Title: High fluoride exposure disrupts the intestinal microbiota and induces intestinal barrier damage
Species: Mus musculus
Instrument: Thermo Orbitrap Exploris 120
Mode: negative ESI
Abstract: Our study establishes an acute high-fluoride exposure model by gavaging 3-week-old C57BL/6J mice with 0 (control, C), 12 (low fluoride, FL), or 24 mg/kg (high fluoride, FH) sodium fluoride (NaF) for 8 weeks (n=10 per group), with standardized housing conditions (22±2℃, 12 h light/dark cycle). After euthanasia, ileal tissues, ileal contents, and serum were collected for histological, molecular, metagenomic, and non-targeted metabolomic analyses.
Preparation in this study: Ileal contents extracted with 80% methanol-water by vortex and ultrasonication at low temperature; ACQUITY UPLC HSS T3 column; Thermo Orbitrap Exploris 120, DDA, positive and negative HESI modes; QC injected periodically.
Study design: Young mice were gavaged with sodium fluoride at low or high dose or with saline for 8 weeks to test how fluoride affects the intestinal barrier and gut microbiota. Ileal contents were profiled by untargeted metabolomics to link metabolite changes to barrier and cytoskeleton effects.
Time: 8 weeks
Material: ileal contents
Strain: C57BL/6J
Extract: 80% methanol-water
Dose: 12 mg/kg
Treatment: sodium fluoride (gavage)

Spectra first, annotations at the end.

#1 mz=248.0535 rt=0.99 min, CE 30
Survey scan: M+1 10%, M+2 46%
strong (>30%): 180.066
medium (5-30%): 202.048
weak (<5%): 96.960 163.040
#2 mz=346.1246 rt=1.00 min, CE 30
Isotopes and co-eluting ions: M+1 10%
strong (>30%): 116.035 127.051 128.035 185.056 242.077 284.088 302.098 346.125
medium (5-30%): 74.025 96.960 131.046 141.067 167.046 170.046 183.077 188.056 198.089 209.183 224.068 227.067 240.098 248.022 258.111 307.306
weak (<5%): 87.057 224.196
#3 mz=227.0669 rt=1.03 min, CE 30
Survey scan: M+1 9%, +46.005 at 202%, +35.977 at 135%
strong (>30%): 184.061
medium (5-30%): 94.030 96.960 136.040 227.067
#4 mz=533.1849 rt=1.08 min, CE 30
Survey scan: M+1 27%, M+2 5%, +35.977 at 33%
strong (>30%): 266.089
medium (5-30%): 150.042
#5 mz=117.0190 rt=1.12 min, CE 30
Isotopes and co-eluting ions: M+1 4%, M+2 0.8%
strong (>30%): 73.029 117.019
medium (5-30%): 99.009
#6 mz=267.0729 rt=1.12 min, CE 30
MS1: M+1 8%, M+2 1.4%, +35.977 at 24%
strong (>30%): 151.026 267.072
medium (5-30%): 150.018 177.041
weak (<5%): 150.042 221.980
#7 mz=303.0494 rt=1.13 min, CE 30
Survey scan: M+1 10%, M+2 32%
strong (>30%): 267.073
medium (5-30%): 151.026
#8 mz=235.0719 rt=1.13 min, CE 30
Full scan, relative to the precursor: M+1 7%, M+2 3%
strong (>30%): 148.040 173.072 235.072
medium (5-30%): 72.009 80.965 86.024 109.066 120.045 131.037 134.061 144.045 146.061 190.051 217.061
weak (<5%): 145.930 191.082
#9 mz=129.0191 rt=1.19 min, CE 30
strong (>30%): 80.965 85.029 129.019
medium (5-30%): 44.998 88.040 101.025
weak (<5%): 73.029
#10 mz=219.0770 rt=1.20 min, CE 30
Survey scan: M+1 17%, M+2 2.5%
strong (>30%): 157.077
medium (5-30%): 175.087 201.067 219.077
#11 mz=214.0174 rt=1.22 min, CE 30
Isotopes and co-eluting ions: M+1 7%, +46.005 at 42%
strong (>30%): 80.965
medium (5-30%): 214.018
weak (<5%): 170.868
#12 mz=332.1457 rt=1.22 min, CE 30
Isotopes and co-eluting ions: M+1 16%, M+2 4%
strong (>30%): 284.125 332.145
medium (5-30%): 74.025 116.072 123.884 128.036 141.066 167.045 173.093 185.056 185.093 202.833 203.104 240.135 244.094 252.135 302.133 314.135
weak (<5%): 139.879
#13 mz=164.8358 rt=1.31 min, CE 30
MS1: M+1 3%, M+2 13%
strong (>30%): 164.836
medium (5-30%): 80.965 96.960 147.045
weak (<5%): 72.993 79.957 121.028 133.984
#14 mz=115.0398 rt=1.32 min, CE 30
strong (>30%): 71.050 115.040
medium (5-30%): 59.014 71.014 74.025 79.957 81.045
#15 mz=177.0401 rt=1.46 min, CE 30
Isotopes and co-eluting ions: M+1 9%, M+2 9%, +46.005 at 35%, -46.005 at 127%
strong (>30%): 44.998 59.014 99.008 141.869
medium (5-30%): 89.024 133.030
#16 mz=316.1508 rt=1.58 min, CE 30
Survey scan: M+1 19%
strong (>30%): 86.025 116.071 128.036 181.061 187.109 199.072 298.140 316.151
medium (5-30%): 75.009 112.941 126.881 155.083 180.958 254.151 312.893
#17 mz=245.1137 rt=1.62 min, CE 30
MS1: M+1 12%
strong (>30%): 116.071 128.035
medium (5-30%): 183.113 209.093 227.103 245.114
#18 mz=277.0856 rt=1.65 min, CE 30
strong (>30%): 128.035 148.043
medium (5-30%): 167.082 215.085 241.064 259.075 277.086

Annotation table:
1 (248.0535): Composition C10H11NNaO5-; not identified further. Another ion of the same compound would help confirm this.
Peaks:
  m/z 163.040 C9H7O3- (loss of CH4NNaO2)
  m/z 180.066 C9H10NO3- (loss of CHNaO2)
  m/z 202.048 C9H9NNaO3- (loss of CH2O2)
2 (346.1246): C13H20N3O8-; most likely C13H21N3O8 as [M-H]-. No structure assigned.
Peaks:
  m/z 74.025 C2H4NO2-
  m/z 116.035 C4H6NO3-
  m/z 127.051 C5H7N2O2-
  m/z 128.035 C5H6NO3-
  m/z 131.046 C4H7N2O3-
  m/z 141.067 C6H9N2O2-
  m/z 167.046 C7H7N2O3- (loss of C6H13NO5)
  m/z 170.046 C7H8NO4- (loss of C6H12N2O4)
  m/z 183.077 C8H11N2O3- (loss of C5H9NO5)
  m/z 185.056 C7H9N2O4- (loss of C6H11NO4)
  m/z 188.056 C7H10NO5- (loss of C6H10N2O3)
  m/z 198.089 C8H12N3O3- (loss of C5H8O5)
  m/z 224.068 C9H10N3O4- (loss of C4H10O4)
  m/z 227.067 C9H11N2O5- (loss of C4H9NO3)
  m/z 240.098 C10H14N3O4- (loss of C3H6O4)
  m/z 242.077 C9H12N3O5- (loss of C4H8O3)
  m/z 284.088 C11H14N3O6- (loss of C2H6O2)
  m/z 302.098 C11H16N3O7- (loss of C2H4O)
  m/z 346.125 precursor
3 (227.0669): [M-H]-, C9H12N2O5, C1(n2ccc(O)nc2=O)CC(O)C(CO)O1, deoxyuridine [level 2] May be an in-source fragment of 2.
Peaks:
  m/z 94.030 C5H4NO- (loss of C4H7NO4)
  m/z 136.040 C7H6NO2- (loss of C2H5NO3)
  m/z 184.061 C8H10NO4- (loss of HNCO)
  m/z 227.067 precursor
4 (533.1849): Composition C20H25N10O8-; not identified further.
Peaks:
  m/z 150.042 C5H4N5O-
  m/z 266.089 C10H12N5O4-
5 (117.0190): Composition C4H5O4-; not identified further.
Peaks:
  m/z 73.029 C3H5O2- (loss of CO2)
  m/z 99.009 C4H3O3- (loss of H2O)
  m/z 117.019 precursor
6 (267.0729): Composition C10H11N4O5-; not identified further. Class: Purine nucleosides.
Peaks:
  m/z 151.026 C5H3N4O2- (loss of C5H8O3)
  m/z 177.041 C7H5N4O2- (loss of C3H6O3)
  m/z 267.072 precursor
7 (303.0494): C10H12ClN4O5-; most likely C10H12N4O5 as [M+Cl]-. No structure assigned.
Candidates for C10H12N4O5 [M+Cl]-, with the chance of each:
  O=c1[nH]c(=O)c2ncn(C3CC(O)C(CO)O3)c2[nH]1: 18%
  O=c1[nH]c(=O)n(C2CC(O)C(CO)O2)c2nc[nH]c12: 9%
  xanthosine, O=c1nc(O)c2c(ncn2C2CC(O)C(CO)O2)[nH]1: 6%
  O=c1c2ncn(C3CC(O)C(CO)O3)c2ncn1O: 4%
  O=c1[nH]c2ncn(C3CC(O)C(CO)O3)c(=O)c2[nH]1: 4%
  none of these: 59%
Peaks:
  m/z 151.026 C5H3N4O2- (loss of C5H9ClO3)
  m/z 267.073 C10H11N4O5- (loss of HCl)
8 (235.0719): C11H11N2O4-; most likely C11H12N2O4 as [M-H]-. No structure assigned.
Candidates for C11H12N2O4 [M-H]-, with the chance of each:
  Formylkynurenine, NC(CC(=O)c1ccccc1NC=O)C(=O)O: 35%
  3-(3-hydroxy-2-oxo-2,3-dihydro-1H-indol-3-yl)-alanine, NC(CC1(O)C(=O)Nc2ccccc21)C(=O)O: 24%
  2-amino-3-(1-hydroxy-2-oxo-3H-indol-3-yl)propanoic acid, NC(CC1C(=O)N(O)c2ccccc21)C(=O)O: 10%
  O=C(O)C1CC2(O)c3ccccc3NC2(O)N1: 9%
  O=C(O)C1CC2c3ccccc3N(O)C2(O)N1: 8%
  none of these: 14%
Peaks:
  m/z 72.009 C2H2NO2- (loss of C9H9NO2)
  m/z 86.024 C3H4NO2- (loss of C8H7NO2)
  m/z 109.066 C7H9O- (loss of C4H2N2O3)
  m/z 120.045 C7H6NO- (loss of C4H5NO3)
  m/z 134.061 C8H8NO- (loss of C3H3NO3)
  m/z 144.045 C9H6NO- (loss of C2H5NO3)
  m/z 146.061 C9H8NO- (loss of C2H3NO3)
  m/z 148.040 C8H6NO2- (loss of C3H5NO2)
  m/z 173.072 C10H9N2O- (loss of CH2O3)
  m/z 190.051 C10H8NO3- (loss of CH3NO)
  m/z 191.082 C10H11N2O2- (loss of CO2)
  m/z 217.061 C11H9N2O3- (loss of H2O)
  m/z 235.072 precursor
9 (129.0191): C5H5O4-; most likely C5H6O4 as [M-H]-. No structure assigned.
Candidates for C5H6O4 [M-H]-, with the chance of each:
  2-methyl-3,4-dioxobutanoic acid, CC(C(=O)O)C(=O)C=O: 7%
  Citraconic acid, CC(=CC(=O)O)C(=O)O: 6%
  none of these: 87%
Peaks:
  m/z 44.998 CHO2- (loss of C4H4O2)
  m/z 73.029 C3H5O2- (loss of C2O2)
  m/z 85.029 C4H5O2- (loss of CO2)
  m/z 101.025 C4H5O3- (loss of CO)
  m/z 129.019 precursor
10 (219.0770): C11H11N2O3-; most likely C11H12N2O3 as [M-H]-. No structure assigned.
Candidates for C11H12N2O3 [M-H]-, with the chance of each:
  O=C(O)C1CC2(O)c3ccccc3NC2N1: 30%
  Oxindolylalanine, NC(CC1C(=O)Nc2ccccc21)C(=O)O: 20%
  O=C(O)C1CC2c3ccccc3NOC2N1: 6%
  none of these: 44%
Peaks:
  m/z 157.077 C10H9N2- (loss of CH2O3)
  m/z 175.087 C10H11N2O- (loss of CO2)
  m/z 201.067 C11H9N2O2- (loss of H2O)
  m/z 219.077 precursor
11 (214.0174): C8H8NO4S-; most likely C8H9NO4S as [M-H]-. No structure assigned.
Peaks:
  m/z 80.965 HO3S- (loss of C8H7NO)
  m/z 214.018 precursor
12 (332.1457): C13H22N3O7-; most likely C13H23N3O7 as [M-H]-. No structure assigned.
Candidates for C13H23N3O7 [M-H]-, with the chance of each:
  Glu-Ser-Val, CC(C)C(NC(=O)C(CO)NC(=O)C(N)CCC(=O)O)C(=O)O: 13%
  none of these: 87%
Peaks:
  m/z 74.025 C2H4NO2-
  m/z 116.072 C5H10NO2-
  m/z 128.036 C5H6NO3-
  m/z 141.066 C6H9N2O2- (loss of C7H13NO5)
  m/z 167.045 C7H7N2O3- (loss of C6H15NO4)
  m/z 173.093 C7H13N2O3- (loss of C6H9NO4)
  m/z 185.056 C7H9N2O4- (loss of C6H13NO3)
  m/z 185.093 C8H13N2O3- (loss of C5H9NO4)
  m/z 203.104 C8H15N2O4- (loss of C5H7NO3)
  m/z 240.135 C11H18N3O3- (loss of C2H4O4)
  m/z 244.094 C9H14N3O5- (loss of C4H8O2)
  m/z 252.135 C12H18N3O3- (loss of CH4O4)
  m/z 284.125 C12H18N3O5- (loss of CH4O2)
  m/z 314.135 C13H20N3O6- (loss of H2O)
  m/z 332.145 precursor
13 (164.8358): No annotation.
14 (115.0398): C5H7O3-; most likely C5H8O3 as [M-H]-. No structure assigned.
Candidates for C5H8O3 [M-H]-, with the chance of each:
  5-oxopentanoate, O=CCCCC(=O)O: 34%
  none of these: 66%
Peaks:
  m/z 59.014 C2H3O2- (loss of C3H4O)
  m/z 71.014 C3H3O2- (loss of C2H4O)
  m/z 71.050 C4H7O- (loss of CO2)
  m/z 115.040 precursor
15 (177.0401): Composition C6H9O6-; not identified further.
Peaks:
  m/z 44.998 CHO2- (loss of C5H8O4)
  m/z 59.014 C2H3O2- (loss of C4H6O4)
  m/z 89.024 C3H5O3- (loss of C3H4O3)
  m/z 99.008 C4H3O3- (loss of C2H6O3)
16 (316.1508): C13H22N3O6-; most likely C13H23N3O6 as [M-H]-. No structure assigned.
Peaks:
  m/z 75.009 C2H3O3-
  m/z 86.025 C3H4NO2-
  m/z 116.071 C5H10NO2-
  m/z 128.036 C5H6NO3- (loss of C8H16N2O3)
  m/z 155.083 C7H11N2O2- (loss of C6H11NO4)
  m/z 181.061 C8H9N2O3- (loss of C5H13NO3)
  m/z 187.109 C8H15N2O3- (loss of C5H7NO3)
  m/z 199.072 C8H11N2O4- (loss of C5H11NO2)
  m/z 254.151 C12H20N3O3- (loss of CH2O3)
  m/z 298.140 C13H20N3O5- (loss of H2O)
  m/z 316.151 precursor
17 (245.1137): Composition C10H17N2O5-; not identified further.
Peaks:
  m/z 116.071 C5H10NO2- (loss of C5H7NO3)
  m/z 128.035 C5H6NO3- (loss of C5H11NO2)
  m/z 183.113 C9H15N2O2- (loss of CH2O3)
  m/z 209.093 C10H13N2O3- (loss of 2 H2O)
  m/z 227.103 C10H15N2O4- (loss of H2O)
  m/z 245.114 precursor
18 (277.0856): C10H18N2O5S, seen as [M-H]-. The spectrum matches gamma-Glutamylmethionine, CSCCC(N=C(O)CCC(N)C(=O)O)C(=O)O (MSI level 2).
Peaks:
  m/z 128.035 C5H6NO3- (loss of C5H11NO2S)
  m/z 148.043 C5H10NO2S- (loss of C5H7NO3)
  m/z 167.082 C8H11N2O2- (loss of C2H6O3S)
  m/z 215.085 C9H15N2O2S- (loss of CH2O3)
  m/z 241.064 C10H13N2O3S- (loss of 2 H2O)
  m/z 259.075 C10H15N2O4S- (loss of H2O)
  m/z 277.086 precursor
